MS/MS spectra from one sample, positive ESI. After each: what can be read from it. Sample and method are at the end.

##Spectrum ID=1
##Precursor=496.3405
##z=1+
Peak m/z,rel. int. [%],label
124.9996,4.5,C2H6O4P+
184.0730,100.0,C5H15NO4P+
478.3294,10.6,C24H49NO6P+ (loss of H2O)
496.3387,77.1,C24H51NO7P+ precursor
$$$$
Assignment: Ion formula C24H51NO7P+; adduct and structure open. Class: Glycerophospholipids. Retention time: 1.4 min.

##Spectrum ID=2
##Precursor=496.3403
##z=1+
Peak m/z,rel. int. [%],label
86.0975,6.0,C5H12N+
104.1073,20.8,C5H14NO+
124.9999,10.3,C2H6O4P+
166.0630,5.1,C5H13NO3P+
184.0728,73.8,C5H15NO4P+
258.1100,7.2,C8H21NO6P+
313.2746,16.2,C19H37O3+
419.2573,6.4,C21H40O6P+ (loss of C3H11NO)
478.3295,76.5,C24H49NO6P+ (loss of H2O)
494.7633,7.6,
496.3396,100.0,C24H51NO7P+ precursor
$$$$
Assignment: lysophosphatidylcholine; LPC 16:0; C24H50NO7P; [M+H]+. Branching and the place of the chain on the backbone are not determined. Retention time: 1.5 min.

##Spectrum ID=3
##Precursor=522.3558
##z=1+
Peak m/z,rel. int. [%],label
86.0974,1.6,
104.1073,5.8,C5H14NO+
124.9997,2.3,C2H6O4P+
184.0730,52.5,C5H15NO4P+
339.2894,1.8,
504.3460,15.6,C26H51NO6P+ (loss of H2O)
522.3555,100.0,C26H53NO7P+ precursor
$$$$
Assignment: Level 3: LPC 18:1 | C26H52NO7P | [M+H]+. Retention time: 1.6 min.

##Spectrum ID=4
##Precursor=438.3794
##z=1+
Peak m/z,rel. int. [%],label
89.0601,9.6,
133.0850,15.3,
177.1136,4.9,
195.1236,3.6,C8H19O5+
239.1486,64.8,C10H23O6+
295.1929,2.0,
296.1955,2.9,
378.1967,5.1,
421.3536,63.9,C23H49O6+ (loss of NH3)
438.3766,100.0,C23H52NO6+ precursor
$$$$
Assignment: C23H52NO6+; most likely C23H48O6 as [M+NH4]+. No structure assigned. Retention time: 2.2 min.
Structure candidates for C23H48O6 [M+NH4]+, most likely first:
- 2-[2-[2-[2-(2-tridecoxyethoxy)ethoxy]ethoxy]ethoxy]ethanol, CCCCCCCCCCCCCOCCOCCOCCOCCOCCO: 20%
- CCCCCCCCCCCC(C)OCCOCCOCCOCCOCCO (in silico): 8%
- CC(C)CC(C)CCCC(C)CCOCCOCCOCCOCCOCCO: 3%
- something else: 69%

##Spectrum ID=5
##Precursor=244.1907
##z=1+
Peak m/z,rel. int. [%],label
67.0559,17.4,
77.0374,18.6,
121.0981,35.0,
123.0840,29.4,
124.0238,22.1,
163.1479,42.3,C12H19+ (loss of CH7NO3)
173.1333,51.1,C13H17+ (loss of H9NO3)
180.1745,24.9,C12H22N+ (loss of CH2O2 + H2O)
202.1294,15.1,
208.1730,15.3,
209.1556,23.0,
226.1799,69.2,C13H24NO2+ (loss of H2O)
227.1956,22.0,
244.1895,100.0,C13H26NO3+ precursor
$$$$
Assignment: C13H26NO3+; most likely C13H25NO3 as [M+H]+. No structure assigned. Retention time: 3.1 min.
Structure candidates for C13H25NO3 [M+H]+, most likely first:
- N-Undecanoylglycine, CCCCCCCCCCC(=O)NCC(=O)O: 46%
- 3-(1-hydroxydecyl)oxirane-2-carboxamide, CCCCCCCCCC(O)C1OC1C(N)=O: 3%
- something else: 51%

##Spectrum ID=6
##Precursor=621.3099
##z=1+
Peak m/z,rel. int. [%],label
215.1423,1.7,C15H19O+
223.0511,5.9,C11H12O3P+
271.2048,5.1,C19H27O+
279.1146,6.5,C15H20O3P+
335.1775,7.5,
397.0590,2.0,C17H19O7P2+
433.1529,2.5,C19H31O7P2+
453.1237,10.8,C21H27O7P2+
509.1850,36.3,C25H35O7P2+
565.2484,26.1,C29H43O7P2+ (loss of C4H8)
621.3105,100.0,C33H51O7P2+ precursor
$$$$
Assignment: C33H51O7P2+; most likely C33H50O7P2 as [M+H]+. No structure assigned. Retention time: 4.7 min.
Structure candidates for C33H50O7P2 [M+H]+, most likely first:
- CC(C)(C)c1ccc(OP2OCC3(CO2)COP(=O)(Oc2ccc(C(C)(C)C)cc2C(C)(C)C)OC3)c(C(C)(C)C)c1: 30%
- CC(C)(C)c1ccc(OP2(=O)OCC3(CO2)COP(=O)(c2ccc(C(C)(C)C)cc2C(C)(C)C)OC3)c(C(C)(C)C)c1 (in silico): 4%
- something else: 66%

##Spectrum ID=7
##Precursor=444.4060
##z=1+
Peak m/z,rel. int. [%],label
81.0688,3.2,
121.0997,4.4,
139.1096,11.0,
185.1178,70.8,C10H17O3+
203.1268,7.6,C10H19O4+
203.1371,4.1,
297.2422,9.1,
315.2523,23.0,C18H35O4+
427.3780,100.0,C26H51O4+ (loss of NH3)
444.4057,31.5,C26H54NO4+ precursor
$$$$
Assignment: C26H54NO4+; most likely C26H50O4 as [M+NH4]+. No structure assigned. Retention time: 5.7 min.
Structure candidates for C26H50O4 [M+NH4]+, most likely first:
- Dioctyl sebacate, CCCCCCCCOC(=O)CCCCCCCCC(=O)OCCCCCCCC: 30%
- bis (2ethylhexyl) sebacate, CCCCC(CC)COC(=O)CCCCCCCCC(=O)OCC(CC)CCCC: 9%
- bis(6-methylheptyl) decanedioate, CC(C)CCCCCOC(=O)CCCCCCCCC(=O)OCCCCCC(C)C: 7%
- something else: 54%

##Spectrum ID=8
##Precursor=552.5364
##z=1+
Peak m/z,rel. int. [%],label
252.2676,5.6,C17H34N+
264.2685,63.1,C18H34N+
282.2773,8.0,C18H36NO+
516.5115,7.8,C35H66NO+ (loss of 2 H2O)
534.5240,100.0,C35H68NO2+ (loss of H2O)
552.5364,25.1,C35H70NO3+ precursor
$$$$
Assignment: Head-group and chain ions give ceramide: Cer 18:1;O2/17:0, C35H69NO3, [M+H]+. Double-bond positions are not determined. Retention time: 7.3 min.

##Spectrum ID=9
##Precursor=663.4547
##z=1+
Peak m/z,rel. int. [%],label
327.0768,1.6,
383.1390,4.2,C22H24O4P+
439.2021,12.3,C26H32O4P+
495.2650,35.7,C30H40O4P+
551.3285,39.0,C34H48O4P+
607.3911,50.8,C38H56O4P+ (loss of C4H8)
663.4524,100.0,C42H64O4P+ precursor
$$$$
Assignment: C42H63O4P, seen as [M+H]+. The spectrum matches Tris(2,4-di-tert-butylphenyl)phosphate, CC(C)(C)c1ccc(OP(=O)(Oc2ccc(C(C)(C)C)cc2C(C)(C)C)Oc2ccc(C(C)(C)C)cc2C(C)(C)C)c(C(C)(C)C)c1 (MSI level 2). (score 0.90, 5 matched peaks). Retention time: 7.6 min.

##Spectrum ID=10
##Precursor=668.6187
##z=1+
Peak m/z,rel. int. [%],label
339.2919,9.2,
367.3224,3.2,
369.3376,13.7,C23H45O3+
619.5894,3.4,
633.5797,100.0,C41H77O4+ (loss of H2O + NH3)
651.5923,4.5,C41H79O5+ (loss of NH3)
651.6210,5.0,
668.6207,42.1,C41H82NO5+ precursor
$$$$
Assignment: C41H82NO5+; most likely C41H78O5 as [M+NH4]+. No structure assigned. Retention time: 9.0 min.

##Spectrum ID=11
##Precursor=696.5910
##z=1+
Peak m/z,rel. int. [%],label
293.2117,7.9,C18H29O3+
311.2202,12.0,C18H31O4+
369.3524,100.0,C27H45+
581.5402,4.2,
661.6082,5.7,
679.5609,6.8,
696.5935,79.4,C45H78NO4+ precursor
$$$$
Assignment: C45H78NO4+; most likely C45H74O4 as [M+NH4]+. No structure assigned. Retention time: 9.3 min.

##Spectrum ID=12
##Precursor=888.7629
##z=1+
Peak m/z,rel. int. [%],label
277.2165,5.8,C18H29O2+
551.5040,2.2,
569.4583,2.4,
575.5024,5.9,C37H67O4+
577.5191,25.5,C37H69O4+
589.4820,34.8,C37H65O5+
591.4984,15.5,C37H67O5+
601.5176,12.2,C39H69O4+
603.5334,3.8,C39H71O4+
615.4976,35.6,C39H67O5+
853.7310,5.7,C55H97O6+ (loss of H2O + NH3)
871.7388,73.2,C55H99O7+ (loss of NH3)
888.7620,100.0,C55H102NO7+ precursor
$$$$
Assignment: C55H102NO7+; most likely C55H98O7 as [M+NH4]+. No structure assigned. Retention time: 9.4 min.

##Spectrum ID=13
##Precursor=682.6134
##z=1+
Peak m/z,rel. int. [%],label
279.2326,3.7,
297.2419,11.5,C18H33O3+
369.3500,100.0,C27H45+
665.4518,8.3,
665.5880,16.7,C45H77O3+ (loss of NH3)
682.6140,35.0,C45H80NO3+ precursor
$$$$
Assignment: Lipid CE 18:2;O (C45H76O3, [M+NH4]+); chains and positions are not fixed. Retention time: 9.7 min.

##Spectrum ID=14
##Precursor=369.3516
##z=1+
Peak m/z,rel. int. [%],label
135.1169,21.8,C10H15+
147.1169,35.2,C11H15+
149.1325,15.1,C11H17+
161.1325,37.9,C12H17+
175.1481,19.2,C13H19+
189.1636,11.2,C14H21+
203.1794,11.3,C15H23+
215.1792,15.2,C16H23+
233.2265,10.9,C17H29+
243.2108,17.8,C18H27+
257.2264,12.8,C19H29+
259.2422,14.7,C19H31+
287.2733,12.5,C21H35+ (loss of C6H10)
369.3513,100.0,C27H45+ precursor
$$$$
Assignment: Ion formula C27H45+; adduct and structure open. Retention time: 10.6 min.

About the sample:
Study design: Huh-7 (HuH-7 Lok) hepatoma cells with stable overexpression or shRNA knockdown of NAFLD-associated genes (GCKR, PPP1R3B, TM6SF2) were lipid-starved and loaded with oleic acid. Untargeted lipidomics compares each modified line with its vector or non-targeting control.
Method: positive mode QTOF lipidomics
Run type: pooled QC
Title: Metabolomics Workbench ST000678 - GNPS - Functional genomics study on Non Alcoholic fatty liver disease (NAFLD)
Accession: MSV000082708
